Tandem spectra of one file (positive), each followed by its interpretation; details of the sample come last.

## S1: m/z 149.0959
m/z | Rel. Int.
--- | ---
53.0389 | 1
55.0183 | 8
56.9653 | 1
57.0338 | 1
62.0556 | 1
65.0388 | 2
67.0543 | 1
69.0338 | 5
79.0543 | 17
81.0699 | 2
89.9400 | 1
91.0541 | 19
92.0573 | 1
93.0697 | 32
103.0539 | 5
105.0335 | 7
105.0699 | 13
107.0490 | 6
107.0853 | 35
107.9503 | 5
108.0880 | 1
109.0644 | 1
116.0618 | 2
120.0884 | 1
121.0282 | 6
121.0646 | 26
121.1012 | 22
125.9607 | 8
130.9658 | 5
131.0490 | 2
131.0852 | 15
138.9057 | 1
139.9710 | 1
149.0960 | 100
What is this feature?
Composition C10H13O+; not identified further. It comes off at 2.7 min.
Assigned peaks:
  55.0183: C3H3O+ loss of C7H10
  57.0338: C3H5O+ loss of C7H8
  65.0388: C5H5+ loss of C5H8O
  69.0338: C4H5O+ loss of C6H8
  79.0543: C6H7+ loss of C4H6O
  81.0699: C6H9+ loss of C4H4O
  91.0541: C7H7+ loss of C3H6O
  93.0697: C7H9+ loss of C3H4O
  103.0539: C8H7+ loss of C2H6O
  105.0335: C7H5O+ loss of C3H8
  105.0699: C8H9+ loss of C2H4O
  107.0490: C7H7O+ loss of C3H6
  107.0853: C8H11+ loss of C2H2O
  121.0646: C8H9O+ loss of C2H4
  121.1012: C9H13+ loss of CO
  131.0852: C10H11+ loss of H2O
  149.0960: C10H13O+ precursor

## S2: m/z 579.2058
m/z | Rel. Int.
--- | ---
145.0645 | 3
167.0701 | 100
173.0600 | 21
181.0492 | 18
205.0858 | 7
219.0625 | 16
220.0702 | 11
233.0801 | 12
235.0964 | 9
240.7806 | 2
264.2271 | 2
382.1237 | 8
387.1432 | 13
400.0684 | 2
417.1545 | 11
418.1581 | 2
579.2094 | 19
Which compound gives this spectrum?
Composition C28H35O13+; not identified further. Likely class: Lignan glycosides. It comes off at 2.8 min.
Assigned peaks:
  167.0701: C9H11O3+
  173.0600: C11H9O2+
  181.0492: C9H9O4+
  205.0858: C12H13O3+
  233.0801: C13H13O4+
  235.0964: C13H15O4+
  387.1432: C21H23O7+
  417.1545: C22H25O8+
  579.2094: C28H35O13+ precursor
Ranked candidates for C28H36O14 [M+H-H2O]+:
  15% COc1cc(C2OCC3(OC4OC(CO)C(O)C(O)C4O)C(c4cc(OC)c(O)c(OC)c4)OCC23)cc(OC)c1O
  85% other

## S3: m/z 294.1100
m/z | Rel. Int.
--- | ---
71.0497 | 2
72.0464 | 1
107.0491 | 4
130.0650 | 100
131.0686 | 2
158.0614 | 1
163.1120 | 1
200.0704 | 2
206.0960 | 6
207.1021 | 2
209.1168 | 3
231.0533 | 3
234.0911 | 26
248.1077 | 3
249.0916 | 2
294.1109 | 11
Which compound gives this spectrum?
Unknown. It comes off at 2.7 min.

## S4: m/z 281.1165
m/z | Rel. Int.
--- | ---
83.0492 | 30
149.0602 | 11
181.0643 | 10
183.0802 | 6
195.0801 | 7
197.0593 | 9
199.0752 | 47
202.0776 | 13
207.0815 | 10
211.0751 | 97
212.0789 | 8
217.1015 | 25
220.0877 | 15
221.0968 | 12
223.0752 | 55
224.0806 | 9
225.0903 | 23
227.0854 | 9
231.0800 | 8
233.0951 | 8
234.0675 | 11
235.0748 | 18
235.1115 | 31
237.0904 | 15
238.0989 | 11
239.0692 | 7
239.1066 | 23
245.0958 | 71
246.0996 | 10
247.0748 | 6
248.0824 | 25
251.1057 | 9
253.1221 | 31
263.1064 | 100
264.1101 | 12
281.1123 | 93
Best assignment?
Not annotated. It comes off at 2.8 min.

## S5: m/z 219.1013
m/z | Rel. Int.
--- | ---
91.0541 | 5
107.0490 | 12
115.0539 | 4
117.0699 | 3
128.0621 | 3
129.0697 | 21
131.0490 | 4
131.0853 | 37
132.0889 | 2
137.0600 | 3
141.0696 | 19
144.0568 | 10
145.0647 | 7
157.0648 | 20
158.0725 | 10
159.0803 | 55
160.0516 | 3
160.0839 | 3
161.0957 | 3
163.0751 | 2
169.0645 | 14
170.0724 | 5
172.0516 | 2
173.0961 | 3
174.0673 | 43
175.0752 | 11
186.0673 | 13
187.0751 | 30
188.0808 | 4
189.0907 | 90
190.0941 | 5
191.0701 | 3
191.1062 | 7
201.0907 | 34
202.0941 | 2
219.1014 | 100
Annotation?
Composition C13H15O3+; not identified further. It comes off at 2.8 min.
Assigned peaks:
  91.0541: C7H7+
  107.0490: C7H7O+
  115.0539: C9H7+
  129.0697: C10H9+ loss of C3H6O3
  131.0490: C9H7O+ loss of C4H8O2
  131.0853: C10H11+ loss of C3H4O3
  141.0696: C11H9+ loss of C2H6O3
  144.0568: C10H8O+•
  145.0647: C10H9O+ loss of C3H6O2
  157.0648: C11H9O+ loss of C2H6O2
  158.0725: C11H10O+•
  159.0803: C11H11O+ loss of C2H4O2
  169.0645: C12H9O+ loss of CH6O2
  174.0673: C11H10O2+•
  175.0752: C11H11O2+ loss of C2H4O
  186.0673: C12H10O2+•
  187.0751: C12H11O2+ loss of CH4O
  189.0907: C12H13O2+ loss of CH2O
  191.1062: C12H15O2+ loss of CO
  201.0907: C13H13O2+ loss of H2O
  219.1014: C13H15O3+ precursor

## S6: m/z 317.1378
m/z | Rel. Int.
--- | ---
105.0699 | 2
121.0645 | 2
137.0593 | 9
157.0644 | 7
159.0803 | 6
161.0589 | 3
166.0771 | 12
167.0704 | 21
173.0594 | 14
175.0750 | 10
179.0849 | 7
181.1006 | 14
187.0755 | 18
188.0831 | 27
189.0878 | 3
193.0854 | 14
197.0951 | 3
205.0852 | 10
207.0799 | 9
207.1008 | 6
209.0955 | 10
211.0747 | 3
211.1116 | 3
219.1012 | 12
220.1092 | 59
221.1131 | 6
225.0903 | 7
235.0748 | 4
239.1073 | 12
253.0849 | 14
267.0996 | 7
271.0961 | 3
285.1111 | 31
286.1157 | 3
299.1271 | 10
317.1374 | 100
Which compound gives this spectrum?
Composition C18H21O5+; not identified further. It comes off at 2.8 min.
Assigned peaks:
  121.0645: C8H9O+
  137.0593: C8H9O2+
  157.0644: C11H9O+
  159.0803: C11H11O+
  161.0589: C10H9O2+
  166.0771: C13H10+•
  167.0704: C9H11O3+
  173.0594: C11H9O2+
  175.0750: C11H11O2+
  179.0849: C14H11+
  181.1006: C14H13+
  187.0755: C12H11O2+
  188.0831: C12H12O2+•
  193.0854: C11H13O3+
  197.0951: C14H13O+
  205.0852: C12H13O3+
  207.0799: C15H11O+
  207.1008: C12H15O3+
  209.0955: C15H13O+
  211.0747: C14H11O2+
  211.1116: C15H15O+
  219.1012: C13H15O3+ loss of C5H6O2
  220.1092: C13H16O3+•
  225.0903: C15H13O2+ loss of C3H8O3
  235.0748: C16H11O2+ loss of C2H10O3
  239.1073: C16H15O2+ loss of C2H6O3
  253.0849: C16H13O3+ loss of C2H8O2
  271.0961: C16H15O4+ loss of C2H6O
  285.1111: C17H17O4+ loss of CH4O
  299.1271: C18H19O4+ loss of H2O
  317.1374: C18H21O5+ precursor

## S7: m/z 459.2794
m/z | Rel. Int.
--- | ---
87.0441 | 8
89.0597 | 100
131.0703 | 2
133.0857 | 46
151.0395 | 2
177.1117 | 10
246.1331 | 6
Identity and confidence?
C20H42O11, seen as [M+H]+; assigned to decaethylene glycol, OCCOCCOCCOCCOCCOCCOCCOCCOCCOCCO. Likely class: Organooxygen compounds. It comes off at 2.8 min.
Assigned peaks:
  87.0441: C4H7O2+
  89.0597: C4H9O2+
  133.0857: C6H13O3+
  177.1117: C8H17O4+
Ranked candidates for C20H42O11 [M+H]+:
  91% decaethylene glycol, OCCOCCOCCOCCOCCOCCOCCOCCOCCOCCO
  9% other

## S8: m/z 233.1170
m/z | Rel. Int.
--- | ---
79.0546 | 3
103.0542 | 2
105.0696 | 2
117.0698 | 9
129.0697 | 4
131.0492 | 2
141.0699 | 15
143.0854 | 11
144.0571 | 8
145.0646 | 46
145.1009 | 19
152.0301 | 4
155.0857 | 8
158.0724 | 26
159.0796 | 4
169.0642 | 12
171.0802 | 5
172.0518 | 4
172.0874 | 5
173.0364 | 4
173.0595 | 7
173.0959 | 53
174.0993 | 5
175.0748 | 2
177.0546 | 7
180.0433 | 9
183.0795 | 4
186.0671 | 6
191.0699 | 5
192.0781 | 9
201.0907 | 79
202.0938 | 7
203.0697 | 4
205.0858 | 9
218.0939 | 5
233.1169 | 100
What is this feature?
Composition C14H17O3+; not identified further. It comes off at 2.8 min.
Assigned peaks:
  79.0546: C6H7+
  117.0698: C9H9+
  129.0697: C10H9+
  141.0699: C11H9+ loss of C3H8O3
  143.0854: C11H11+ loss of C3H6O3
  145.0646: C10H9O+ loss of C4H8O2
  145.1009: C11H13+ loss of C3H4O3
  155.0857: C12H11+ loss of C2H6O3
  158.0724: C11H10O+•
  159.0796: C11H11O+ loss of C3H6O2
  169.0642: C12H9O+ loss of C2H8O2
  171.0802: C12H11O+ loss of C2H6O2
  173.0595: C11H9O2+ loss of C3H8O
  173.0959: C12H13O+ loss of C2H4O2
  177.0546: C10H9O3+ loss of C4H8
  183.0795: C13H11O+ loss of CH6O2
  191.0699: C11H11O3+ loss of C3H6
  192.0781: C11H12O3+•
  201.0907: C13H13O2+ loss of CH4O
  203.0697: C12H11O3+ loss of C2H6
  205.0858: C12H13O3+ loss of C2H4
  233.1169: C14H17O3+ precursor

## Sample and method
Organism: Homo sapiens
Instrument: Q Exactive
Study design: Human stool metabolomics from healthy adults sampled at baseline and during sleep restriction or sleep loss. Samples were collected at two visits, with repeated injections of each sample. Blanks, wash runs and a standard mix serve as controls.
Extract: ethanol-water (9:1)
Time: visit 2
Treatment: baseline (normal sleep)
Method: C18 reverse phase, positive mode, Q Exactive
Material: stool
Data set: ONR Primary - Stool
Keywords: metabolomics, GNPS, Humans, Sleep
